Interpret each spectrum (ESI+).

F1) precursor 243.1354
79.0550 1
84.0454 100 C4H6NO+
85.0495 4
86.0976 72 C5H12N+
87.1000 3
103.0558 3
107.0505 1 C7H7O+
109.1005 1
121.0670 2
121.1036 1
123.0811 2 C8H11O+
129.0662 2
132.1034 21 C6H14NO2+
133.1063 1
149.0592 1
151.1134 1
152.1064 2
159.0116 3
167.0713 1
177.0231 3
195.0356 2
197.1300 7 C10H17N2O2+ (loss of CH2O2)
198.1278 1
Identity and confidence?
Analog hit: Pro-ile | CCC(C)C(NC(=O)C1CCCN1)C(=O)O | [M+H]+ | delta +13.9793 | +O -H2. That gives C11H18N2O4 ([M+H]+). Likely change: CH2 oxidized to a carbonyl. The link is tentative. Retention time: 179 s.

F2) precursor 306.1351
72.0823 5 C4H10N+
105.0706 4 C8H9+
118.0657 6 C8H8N+
130.0661 5 C9H8N+
131.0510 5 C9H7O+
133.0660 7 C9H9O+
144.0818 12 C10H10N+
145.0657 5 C10H9O+
146.0616 46 C9H8NO+
147.0649 6
148.0535 4
159.0135 5
159.0930 10
161.0607 23 C10H9O2+
167.0709 11 C9H11O3+
170.0611 4 C11H8NO+
173.0617 6 C11H9O2+
176.0474 9
177.0224 7
188.0718 100 C11H10NO2+
189.0753 18
191.0714 42 C11H11O3+
192.0757 9
205.0967 11
246.1129 8 C14H16NO3+ (loss of C2H4O2)
286.1273 7
290.1052 12 C15H16NO5+ (loss of CH4)
306.1356 36 C16H20NO5+ precursor
What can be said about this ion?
Ion C16H20NO5+, likely [M+H]+ of C16H19NO5; structure open. Retention time: 180 s.

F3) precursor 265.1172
89.0168 4
91.0552 11 C7H7+
103.0550 19 C8H7+
105.0719 5 C8H9+
107.0264 14
112.0196 5
116.0716 18 C5H10NO2+
117.0734 4
120.0821 100 C8H10N+
121.0852 7
123.0810 5 C8H11O+
130.0295 4
144.0807 5 C8H11NNa+
147.0436 7 C7H8NaO2+
155.0792 4
158.1193 6 C8H16NO2+
159.0104 11
164.1097 9
167.0697 7 C7H12NaO3+ (loss of C4H6N2O)
170.0957 9 C10H13NNa+ (loss of CH5NO4)
171.0985 5
177.0243 20
177.0533 6 C8H10NaO3+ (loss of C3H8N2O)
180.1005 4 C8H15NNaO2+ (loss of C3H3NO2)
191.0023 4
192.9969 9
195.0338 6
263.0944 4
Annotation?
Composition C11H18N2NaO4+; not identified further. Likely class: Carboxylic acids and derivatives. This ion alone may not settle the call. Retention time: 181 s.

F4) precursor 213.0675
91.0560 1
140.0510 35 C10H6N+ (loss of C2H3NO2)
141.0538 4
167.0618 100 C11H7N2+ (loss of CH2O2)
168.0649 11
179.0056 3
185.0725 93 C11H9N2O+ (loss of CO)
186.0759 10
187.0788 1
194.0285 3
195.0573 2
213.0678 2 C12H9N2O2+ precursor
Which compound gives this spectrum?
Ion C12H9N2O2+, likely [M+H]+ of C12H8N2O2; structure open. Retention time: 182 s.
Ranked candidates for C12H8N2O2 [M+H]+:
9H-pyrido[3,4-b]indole-3-carboxylic acid, O=C(O)c1cc2c(cn1)[nH]c1ccccc12: 0.43
9H-Pyrido[3,4-b]indole-1-carboxylic acid, O=C(O)c1nccc2c1[nH]c1ccccc12: 0.05
none of these: 0.52

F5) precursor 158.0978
91.0557 2
102.0459 2
103.0552 1
115.0557 14 C9H7+ (loss of C2H5N)
116.0621 4
117.0588 10
118.0645 5
128.0603 5
129.0708 2
130.0676 5
131.0704 1
140.0518 1
142.0666 12 C10H8N+ (loss of CH4)
143.0743 100 C10H9N+•
144.0778 15
156.0842 5
158.0975 23 C11H12N+ precursor
Best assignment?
Composition C11H12N+; not identified further. Possibly formed in the source. Retention time: 185 s.

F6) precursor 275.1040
118.0662 9 C8H8N+
128.0628 3
129.0711 8 C10H9+
130.0681 7
155.0740 3
156.0823 52 C11H10N+
157.0847 6
159.0929 18 C10H11N2+
166.0659 3
167.0745 3
168.0818 15 C12H10N+
170.0621 5 C11H8NO+
183.0924 5 C12H11N2+ (loss of C2H4O4)
184.0773 100 C12H10NO+ (loss of C2H5NO3)
185.0805 12
185.1088 4 C12H13N2+ (loss of C2H2O4)
194.0619 6 C13H8NO+ (loss of CH7NO3)
196.0780 3
198.0549 3
202.0876 41 C12H12NO2+ (loss of C2H3NO2)
203.0914 5
212.0735 4 C13H10NO2+ (loss of CH5NO2)
217.0988 8 C12H13N2O2+ (loss of C2H2O2)
229.0995 5 C13H13N2O2+ (loss of CH2O2)
240.0678 5 C14H10NO3+ (loss of H2O + NH3)
245.0930 8 C13H13N2O3+ (loss of CH2O)
259.1101 5
260.1173 21
Which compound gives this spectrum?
Level 4: C14H14N2O4 | [M+H]+. Retention time: 186 s.

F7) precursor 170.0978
81.0729 11
92.0595 7
95.0512 10
103.0552 27 C8H7+ (loss of C4H5N)
104.0618 10
109.0703 6
111.0809 6
115.0560 62 C9H7+ (loss of C3H5N)
116.0518 9
117.0570 7
118.0658 9 C8H8N+ (loss of C4H4)
123.0816 13
127.0514 8
128.0627 46 C10H8+•
129.0707 10 C10H9+ (loss of C2H3N)
130.0692 21
131.0694 10
140.0550 8
141.0693 6
142.0663 31 C10H8N+ (loss of C2H4)
143.0766 20
144.0834 15
152.0620 10
153.0703 11 C12H9+ (loss of NH3)
154.0661 100 C11H8N+ (loss of CH4)
155.0734 68 C11H9N+•
167.0730 30
168.0734 37
What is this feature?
Composition C12H12N+; not identified further. Retention time: 186 s.

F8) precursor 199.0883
103.0541 1
113.0261 1
127.0550 4 C10H7+ (loss of C2H4N2O)
128.0526 2
129.0717 3
145.0656 1
153.0596 5
154.0665 69 C11H8N+ (loss of CH3NO)
155.0669 13
156.0799 2
179.0626 2
180.0694 4
181.0775 100 C12H9N2+ (loss of H2O)
182.0806 14
184.0786 2
199.0880 3 C12H11N2O+ precursor
What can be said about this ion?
Ion C12H11N2O+, likely [M+H]+ of C12H10N2O; structure open. Retention time: 187 s.
Ranked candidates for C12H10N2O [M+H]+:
OCc1nccc2c1[nH]c1ccccc12: 0.19
9H-pyrido[3,4-b]indol-3-ylmethanol, OCc1cc2c(cn1)[nH]c1ccccc12: 0.12
none of these: 0.69

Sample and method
Organism or sample type: Zea mays
MS platform: maXis
Preparation in this study: Foodomics extraction protocol for silage samples; LC-MS on a maXis QTOF instrument.
Material: corn silage
Study: Corn silage samples 2017-2018
